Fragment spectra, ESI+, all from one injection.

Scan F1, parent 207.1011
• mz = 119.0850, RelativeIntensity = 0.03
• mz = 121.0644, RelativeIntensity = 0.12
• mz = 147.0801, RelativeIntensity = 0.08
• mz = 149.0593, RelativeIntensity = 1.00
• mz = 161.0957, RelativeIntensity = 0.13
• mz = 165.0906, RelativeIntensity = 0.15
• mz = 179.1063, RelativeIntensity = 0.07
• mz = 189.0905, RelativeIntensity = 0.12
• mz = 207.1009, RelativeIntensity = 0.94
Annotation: Ion formula C12H15O3+; adduct and structure open. tR 202 s.
Annotated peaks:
- 207.1009: precursor
- 189.0905: C12H13O2+ (loss of H2O)
- 179.1063: C11H15O2+ (loss of CO)
- 165.0906: C10H13O2+ (loss of C2H2O)
- 161.0957: C11H13O+ (loss of CH2O2)
- 149.0593: C9H9O2+ (loss of C3H6O)
- 147.0801: C10H11O+ (loss of C2H4O2)
- 121.0644: C8H9O+ (loss of C4H6O2)

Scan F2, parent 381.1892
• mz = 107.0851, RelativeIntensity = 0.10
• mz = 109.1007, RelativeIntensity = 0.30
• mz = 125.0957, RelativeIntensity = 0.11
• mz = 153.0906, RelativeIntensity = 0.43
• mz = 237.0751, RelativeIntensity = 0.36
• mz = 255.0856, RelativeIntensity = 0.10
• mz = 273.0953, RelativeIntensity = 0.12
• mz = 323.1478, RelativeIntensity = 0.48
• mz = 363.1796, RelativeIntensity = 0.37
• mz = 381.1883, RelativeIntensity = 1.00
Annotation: C20H29O7+; most likely C20H28O7 as [M+H]+. No structure assigned. tR 410 s.
Annotated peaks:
- 381.1883: precursor
- 363.1796: C20H27O6+ (loss of H2O)
- 323.1478: C17H23O6+ (loss of C3H6O)
- 273.0953: C12H17O7+
- 255.0856: C12H15O6+
- 237.0751: C12H13O5+
- 153.0906: C9H13O2+
- 125.0957: C8H13O+
- 109.1007: C8H13+
- 107.0851: C8H11+

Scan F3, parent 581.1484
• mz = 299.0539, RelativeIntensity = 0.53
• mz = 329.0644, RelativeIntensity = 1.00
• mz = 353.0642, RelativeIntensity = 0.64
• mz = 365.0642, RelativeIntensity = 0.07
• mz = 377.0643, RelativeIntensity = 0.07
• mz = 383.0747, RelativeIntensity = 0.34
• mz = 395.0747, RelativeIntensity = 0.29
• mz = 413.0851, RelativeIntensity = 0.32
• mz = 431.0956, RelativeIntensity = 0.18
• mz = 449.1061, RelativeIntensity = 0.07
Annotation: Ion formula C26H29O15+; adduct and structure open. Class: Flavonoids. tR 203 s.
Annotated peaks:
- 449.1061: C21H21O11+
- 431.0956: C21H19O10+
- 413.0851: C21H17O9+
- 383.0747: C20H15O8+
- 353.0642: C19H13O7+
- 329.0644: C17H13O7+
- 299.0539: C16H11O6+

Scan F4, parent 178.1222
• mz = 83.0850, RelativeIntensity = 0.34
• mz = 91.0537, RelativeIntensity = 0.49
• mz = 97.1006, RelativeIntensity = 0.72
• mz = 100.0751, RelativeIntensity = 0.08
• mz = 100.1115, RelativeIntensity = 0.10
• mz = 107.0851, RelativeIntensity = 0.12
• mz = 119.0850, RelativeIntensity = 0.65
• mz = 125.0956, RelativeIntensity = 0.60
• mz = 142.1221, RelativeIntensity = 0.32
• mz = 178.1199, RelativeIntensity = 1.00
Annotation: C11H16NO+; most likely C11H15NO as [M+H]+. No structure assigned. tR 344 s.
Annotated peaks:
- 178.1199: precursor
- 125.0956: C8H13O+ (loss of C3H3N)
- 119.0850: C9H11+ (loss of C2H5NO)
- 107.0851: C8H11+ (loss of C3H5NO)
- 100.0751: C5H10NO+ (loss of C6H6)
- 97.1006: C7H13+ (loss of C4H3NO)
- 91.0537: C7H7+ (loss of C4H9NO)
- 83.0850: C6H11+ (loss of C5H5NO)
Possible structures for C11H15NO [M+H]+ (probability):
- CC(=O)NC(C)Cc1ccccc1: 0.24
- not listed: 0.76

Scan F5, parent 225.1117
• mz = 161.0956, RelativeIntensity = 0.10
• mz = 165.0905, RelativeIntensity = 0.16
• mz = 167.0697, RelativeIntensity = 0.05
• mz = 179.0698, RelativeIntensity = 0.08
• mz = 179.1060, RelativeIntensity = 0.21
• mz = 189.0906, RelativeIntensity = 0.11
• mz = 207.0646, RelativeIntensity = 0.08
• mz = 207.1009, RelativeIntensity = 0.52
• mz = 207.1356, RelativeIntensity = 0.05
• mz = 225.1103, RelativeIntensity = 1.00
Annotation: C12H17O4+; most likely C12H16O4 as [M+H]+. No structure assigned. tR 222 s.
Annotated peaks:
- 225.1103: precursor
- 207.1009: C12H15O3+ (loss of H2O)
- 189.0906: C12H13O2+ (loss of 2 H2O)
- 179.1060: C11H15O2+ (loss of CH2O2)
- 179.0698: C10H11O3+ (loss of C2H6O)
- 167.0697: C9H11O3+ (loss of C3H6O)
- 165.0905: C10H13O2+ (loss of C2H4O2)
- 161.0956: C11H13O+ (loss of CH2O2 + H2O)

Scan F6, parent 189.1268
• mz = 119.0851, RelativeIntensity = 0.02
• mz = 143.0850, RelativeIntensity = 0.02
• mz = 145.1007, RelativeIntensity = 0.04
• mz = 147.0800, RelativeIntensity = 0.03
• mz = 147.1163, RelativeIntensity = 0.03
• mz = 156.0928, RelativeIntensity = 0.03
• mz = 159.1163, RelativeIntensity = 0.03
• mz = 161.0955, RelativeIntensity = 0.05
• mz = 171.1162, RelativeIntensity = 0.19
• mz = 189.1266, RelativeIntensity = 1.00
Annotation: Ion formula C13H17O+; adduct and structure open. tR 381 s.
Annotated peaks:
- 189.1266: precursor
- 171.1162: C13H15+ (loss of H2O)
- 161.0955: C11H13O+ (loss of C2H4)
- 159.1163: C12H15+ (loss of CH2O)
- 156.0928: C12H12+•
- 147.1163: C11H15+ (loss of C2H2O)
- 147.0800: C10H11O+ (loss of C3H6)
- 145.1007: C11H13+ (loss of C2H4O)
- 143.0850: C11H11+ (loss of C2H6O)
- 119.0851: C9H11+ (loss of C4H6O)

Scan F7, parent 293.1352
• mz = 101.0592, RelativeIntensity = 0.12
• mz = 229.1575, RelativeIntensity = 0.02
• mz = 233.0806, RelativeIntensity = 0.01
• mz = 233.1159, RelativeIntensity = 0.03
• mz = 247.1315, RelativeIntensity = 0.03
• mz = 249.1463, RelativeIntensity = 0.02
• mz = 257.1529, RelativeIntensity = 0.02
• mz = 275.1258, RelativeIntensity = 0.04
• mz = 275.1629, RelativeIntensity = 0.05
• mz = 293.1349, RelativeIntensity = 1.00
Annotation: Ion formula C14H22NaO5+; adduct and structure open. This ion alone may not settle the call. tR 333 s.
Annotated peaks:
- 293.1349: precursor
- 233.1159: C14H17O3+ (loss of H5NaO2)
- 101.0592: C5H9O2+

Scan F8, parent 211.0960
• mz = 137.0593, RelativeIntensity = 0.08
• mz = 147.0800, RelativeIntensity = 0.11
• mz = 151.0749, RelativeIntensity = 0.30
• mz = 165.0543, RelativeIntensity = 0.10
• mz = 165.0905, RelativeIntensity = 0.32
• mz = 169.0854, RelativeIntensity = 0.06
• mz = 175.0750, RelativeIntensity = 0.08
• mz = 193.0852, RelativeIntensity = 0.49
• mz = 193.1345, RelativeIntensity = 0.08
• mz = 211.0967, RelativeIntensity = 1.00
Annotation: Ion formula C11H15O4+; adduct and structure open. tR 173 s.
Annotated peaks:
- 211.0967: precursor
- 193.0852: C11H13O3+ (loss of H2O)
- 175.0750: C11H11O2+ (loss of 2 H2O)
- 169.0854: C9H13O3+ (loss of C2H2O)
- 165.0905: C10H13O2+ (loss of CH2O2)
- 165.0543: C9H9O3+ (loss of C2H6O)
- 151.0749: C9H11O2+ (loss of C2H4O2)
- 147.0800: C10H11O+ (loss of CH2O2 + H2O)
- 137.0593: C8H9O2+ (loss of C3H6O2)

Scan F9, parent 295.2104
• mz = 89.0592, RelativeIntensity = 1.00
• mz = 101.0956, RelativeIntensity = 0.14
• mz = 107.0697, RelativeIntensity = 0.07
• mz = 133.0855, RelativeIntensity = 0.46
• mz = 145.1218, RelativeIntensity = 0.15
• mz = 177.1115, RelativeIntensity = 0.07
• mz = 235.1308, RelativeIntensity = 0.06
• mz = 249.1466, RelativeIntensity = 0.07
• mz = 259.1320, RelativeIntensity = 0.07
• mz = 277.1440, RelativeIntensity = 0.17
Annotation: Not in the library, but it fragments like Tetraethyleneglycol monobutyl ether (CCCCOCCOCCOCCOCCO) offset by +44.0262 = +C2H4O. 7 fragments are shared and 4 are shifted. That gives C14H30O6 ([M+H]+). The formula is firmer than the structure. tR 321 s.
Annotated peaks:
- 177.1115: C8H17O4+
- 145.1218: C8H17O2+
- 133.0855: C6H13O3+
- 107.0697: C4H11O3+
- 101.0956: C6H13O+
- 89.0592: C4H9O2+

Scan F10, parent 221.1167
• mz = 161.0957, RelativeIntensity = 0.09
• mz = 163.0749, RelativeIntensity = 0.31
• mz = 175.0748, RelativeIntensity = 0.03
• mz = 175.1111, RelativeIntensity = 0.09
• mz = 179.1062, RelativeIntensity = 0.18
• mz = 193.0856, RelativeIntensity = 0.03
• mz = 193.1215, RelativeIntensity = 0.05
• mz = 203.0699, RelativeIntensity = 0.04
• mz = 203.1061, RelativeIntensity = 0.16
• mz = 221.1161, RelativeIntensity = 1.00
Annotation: Level 3: related to the [M+H-H2O]+ ion of Gamma-CEHC, Cc1c(O)cc2c(c1C)OC(C)(CCC(=O)O)CC2, with -C2H2 (-26.0157 Da). 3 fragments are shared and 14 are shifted. Ion formula C13H17O3+. The scaffold is a hypothesis. tR 233 s.
Annotated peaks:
- 221.1161: precursor
- 203.1061: C13H15O2+ (loss of H2O)
- 193.1215: C12H17O2+ (loss of CO)
- 193.0856: C11H13O3+ (loss of C2H4)
- 179.1062: C11H15O2+ (loss of C2H2O)
- 175.1111: C12H15O+ (loss of CH2O2)
- 175.0748: C11H11O2+ (loss of C2H6O)
- 163.0749: C10H11O2+ (loss of C3H6O)
- 161.0957: C11H13O+ (loss of C2H4O2)

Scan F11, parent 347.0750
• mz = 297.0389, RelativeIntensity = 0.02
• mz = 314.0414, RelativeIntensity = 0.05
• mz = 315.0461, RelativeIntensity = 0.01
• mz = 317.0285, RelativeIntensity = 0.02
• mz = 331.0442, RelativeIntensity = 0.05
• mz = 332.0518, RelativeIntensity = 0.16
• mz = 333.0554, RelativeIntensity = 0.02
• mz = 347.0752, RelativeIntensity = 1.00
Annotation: C17H15O8+; most likely C17H14O8 as [M+H]+. No structure assigned. Class: Flavonoids. tR 352 s.
Annotated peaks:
- 347.0752: precursor
- 332.0518: C16H12O8+•
- 331.0442: C16H11O8+ (loss of CH4)
- 317.0285: C15H9O8+ (loss of C2H6)
- 314.0414: C16H10O7+•
- 297.0389: C16H9O6+ (loss of CH6O2)
Possible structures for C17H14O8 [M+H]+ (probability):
- Axillarin, COc1c(O)cc2oc(-c3ccc(O)c(O)c3)c(OC)c(=O)c2c1O: 0.30
- not listed: 0.70

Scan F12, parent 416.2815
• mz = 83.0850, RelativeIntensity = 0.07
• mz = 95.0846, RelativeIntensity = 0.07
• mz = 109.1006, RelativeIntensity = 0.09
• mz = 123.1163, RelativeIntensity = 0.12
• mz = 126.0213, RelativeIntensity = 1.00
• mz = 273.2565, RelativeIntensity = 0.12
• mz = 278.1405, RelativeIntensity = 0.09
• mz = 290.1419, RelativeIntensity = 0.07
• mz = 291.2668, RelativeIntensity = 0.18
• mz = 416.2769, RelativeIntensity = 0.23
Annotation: Ion formula C22H42NO4S+; adduct and structure open. tR 435 s.
Annotated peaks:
- 416.2769: precursor
- 291.2668: C20H35O+
- 290.1419: C13H24NO4S+
- 278.1405: C12H24NO4S+
- 273.2565: C20H33+
- 126.0213: C2H8NO3S+
- 123.1163: C9H15+
- 109.1006: C8H13+
- 95.0846: C7H11+
- 83.0850: C6H11+

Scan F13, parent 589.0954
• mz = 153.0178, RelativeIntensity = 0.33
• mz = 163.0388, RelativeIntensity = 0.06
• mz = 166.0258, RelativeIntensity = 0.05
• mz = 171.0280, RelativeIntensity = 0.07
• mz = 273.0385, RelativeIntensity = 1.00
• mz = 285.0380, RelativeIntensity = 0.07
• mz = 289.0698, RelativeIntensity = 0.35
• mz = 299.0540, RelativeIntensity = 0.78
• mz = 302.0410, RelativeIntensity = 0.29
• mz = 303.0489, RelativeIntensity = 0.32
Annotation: Ion formula C30H21O13+; adduct and structure open. tR 382 s.
Annotated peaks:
- 303.0489: C15H11O7+
- 302.0410: C15H10O7+•
- 299.0540: C16H11O6+
- 289.0698: C15H13O6+
- 285.0380: C15H9O6+
- 273.0385: C14H9O6+
- 171.0280: C7H7O5+
- 163.0388: C9H7O3+
- 153.0178: C7H5O4+

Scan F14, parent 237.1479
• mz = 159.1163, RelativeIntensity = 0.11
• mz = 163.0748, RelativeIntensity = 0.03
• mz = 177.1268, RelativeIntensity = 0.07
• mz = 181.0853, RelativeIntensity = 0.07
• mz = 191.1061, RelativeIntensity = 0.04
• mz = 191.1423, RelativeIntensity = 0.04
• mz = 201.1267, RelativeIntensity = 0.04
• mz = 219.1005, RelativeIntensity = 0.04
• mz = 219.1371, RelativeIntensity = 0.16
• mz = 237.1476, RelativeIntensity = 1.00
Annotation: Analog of Zerumbone epoxide (CC1=CCCC2(C)OC2CC(C)(C)C=CC1=O); mass difference +1.9793, +O -CH2. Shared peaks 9, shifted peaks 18. That gives C14H20O3 ([M+H]+). The scaffold is a hypothesis. tR 323 s.
Annotated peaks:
- 237.1476: precursor
- 219.1371: C14H19O2+ (loss of H2O)
- 201.1267: C14H17O+ (loss of 2 H2O)
- 191.1423: C13H19O+ (loss of CH2O2)
- 191.1061: C12H15O2+ (loss of C2H6O)
- 181.0853: C10H13O3+ (loss of C4H8)
- 177.1268: C12H17O+ (loss of C2H4O2)
- 163.0748: C10H11O2+ (loss of C4H10O)
- 159.1163: C12H15+ (loss of C2H6O3)

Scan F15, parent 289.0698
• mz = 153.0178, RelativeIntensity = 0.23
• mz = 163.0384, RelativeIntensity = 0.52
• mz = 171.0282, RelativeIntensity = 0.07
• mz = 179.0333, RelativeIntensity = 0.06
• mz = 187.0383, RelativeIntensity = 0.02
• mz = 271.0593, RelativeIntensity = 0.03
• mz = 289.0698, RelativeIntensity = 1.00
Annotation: Eriodictyol, C15H12O6, [M+H]+, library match (level 2). SMILES O=C1CC(c2ccc(O)c(O)c2)Oc2cc(O)cc(O)c21 The spectrum does not separate it from 3-(3,4-Dihydroxyphenyl)-1-(2,4,6-trihydroxyphenyl)prop-2-en-1-one (O=C(C=Cc1ccc(O)c(O)c1)c1c(O)cc(O)cc1O). (Phenylpropanoids and polyketides / Flavonoids). tR 319 s.
Annotated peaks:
- 289.0698: precursor
- 271.0593: C15H11O5+ (loss of H2O)
- 187.0383: C11H7O3+
- 179.0333: C9H7O4+
- 163.0384: C9H7O3+
- 153.0178: C7H5O4+

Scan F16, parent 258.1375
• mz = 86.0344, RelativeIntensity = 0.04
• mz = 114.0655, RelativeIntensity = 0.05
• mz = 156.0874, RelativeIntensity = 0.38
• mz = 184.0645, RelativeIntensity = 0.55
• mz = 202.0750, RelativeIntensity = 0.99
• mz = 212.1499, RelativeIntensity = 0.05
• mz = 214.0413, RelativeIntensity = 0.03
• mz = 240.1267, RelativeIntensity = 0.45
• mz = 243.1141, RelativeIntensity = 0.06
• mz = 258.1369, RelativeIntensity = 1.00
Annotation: Terbutrynesulfoxide, C10H19N5OS, [M+H]+, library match (level 2). SMILES c1(NCC)nc(NC(C)(C)C)nc(S(C)=O)n1. tR 363 s.
Annotated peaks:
- 258.1369: precursor
- 240.1267: C10H18N5S+ (loss of H2O)
- 212.1499: C9H18N5O+ (loss of CH2S)
- 202.0750: C6H12N5OS+ (piece *Nc1nc(NCC)nc(S(C)=O)n1)
- 184.0645: C6H10N5S+ (loss of C4H10O)
- 156.0874: C5H10N5O+
- 114.0655: C4H8N3O+

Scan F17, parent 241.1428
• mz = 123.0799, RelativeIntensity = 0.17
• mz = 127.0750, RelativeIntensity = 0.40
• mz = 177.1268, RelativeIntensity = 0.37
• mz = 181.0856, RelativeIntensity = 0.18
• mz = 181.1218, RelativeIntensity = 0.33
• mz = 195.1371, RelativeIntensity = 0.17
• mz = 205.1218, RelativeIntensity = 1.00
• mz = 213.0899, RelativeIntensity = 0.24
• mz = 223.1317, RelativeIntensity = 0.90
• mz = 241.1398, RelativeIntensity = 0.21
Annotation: C13H21O4+; most likely C13H20O4 as [M+H]+. No structure assigned. tR 326 s.
Annotated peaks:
- 241.1398: precursor
- 223.1317: C13H19O3+ (loss of H2O)
- 205.1218: C13H17O2+ (loss of 2 H2O)
- 195.1371: C12H19O2+ (loss of CH2O2)
- 181.1218: C11H17O2+ (loss of C2H4O2)
- 181.0856: C10H13O3+ (loss of C3H8O)
- 177.1268: C12H17O+ (loss of CH2O2 + H2O)
- 127.0750: C7H11O2+
- 123.0799: C8H11O+

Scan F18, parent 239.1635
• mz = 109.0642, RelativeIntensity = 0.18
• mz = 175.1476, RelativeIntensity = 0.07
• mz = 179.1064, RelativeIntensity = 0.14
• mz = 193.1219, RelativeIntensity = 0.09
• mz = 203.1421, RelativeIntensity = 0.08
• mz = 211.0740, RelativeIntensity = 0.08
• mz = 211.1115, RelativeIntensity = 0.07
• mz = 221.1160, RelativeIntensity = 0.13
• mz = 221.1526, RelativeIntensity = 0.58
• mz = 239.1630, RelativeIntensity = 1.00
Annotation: C14H23O3+; most likely C14H22O3 as [M+H]+. No structure assigned. tR 396 s.
Annotated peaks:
- 239.1630: precursor
- 221.1526: C14H21O2+ (loss of H2O)
- 203.1421: C14H19O+ (loss of 2 H2O)
- 193.1219: C12H17O2+ (loss of C2H6O)
- 179.1064: C11H15O2+ (loss of C3H8O)
- 175.1476: C13H19+ (loss of CH2O2 + H2O)
- 109.0642: C7H9O+

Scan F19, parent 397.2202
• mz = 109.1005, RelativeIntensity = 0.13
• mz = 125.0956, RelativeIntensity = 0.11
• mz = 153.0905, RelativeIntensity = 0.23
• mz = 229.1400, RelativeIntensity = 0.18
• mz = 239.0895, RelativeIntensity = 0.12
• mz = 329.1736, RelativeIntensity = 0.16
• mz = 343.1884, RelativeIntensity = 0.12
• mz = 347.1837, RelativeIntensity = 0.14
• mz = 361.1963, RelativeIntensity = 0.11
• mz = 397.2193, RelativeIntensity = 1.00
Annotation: C21H33O7+; most likely C21H32O7 as [M+H]+. No structure assigned. This ion alone may not settle the call. tR 451 s.
Annotated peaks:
- 397.2193: precursor
- 347.1837: C20H27O5+ (loss of CH6O2)
- 343.1884: C21H27O4+ (loss of 3 H2O)
- 329.1736: C20H25O4+ (loss of CH8O3)
- 239.0895: C12H15O5+
- 153.0905: C9H13O2+
- 125.0956: C8H13O+
- 109.1005: C8H13+

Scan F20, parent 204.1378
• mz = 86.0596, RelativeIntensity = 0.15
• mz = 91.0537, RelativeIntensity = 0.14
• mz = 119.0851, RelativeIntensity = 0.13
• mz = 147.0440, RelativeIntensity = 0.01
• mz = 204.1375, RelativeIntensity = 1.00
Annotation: Ion formula C13H18NO+; adduct and structure open. tR 349 s.
Annotated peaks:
- 204.1375: precursor
- 119.0851: C9H11+ (loss of C4H7NO)
- 91.0537: C7H7+
- 86.0596: C4H8NO+
Possible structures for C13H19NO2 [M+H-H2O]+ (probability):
- 4-(1-phenylpropan-2-ylamino)butanoic acid, CC(Cc1ccccc1)NCCCC(=O)O (in silico): 0.11
- not listed: 0.89

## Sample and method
Source given for the study: environmental samples
Mass spectrometer: LTQ Orbitrap Elite
Method: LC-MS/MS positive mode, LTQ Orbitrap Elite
Setting: coastal air
Site: Imperial Beach
Material: aerosol
Latitude and longitude as deposited: 32.58 N, 117.13 W
Data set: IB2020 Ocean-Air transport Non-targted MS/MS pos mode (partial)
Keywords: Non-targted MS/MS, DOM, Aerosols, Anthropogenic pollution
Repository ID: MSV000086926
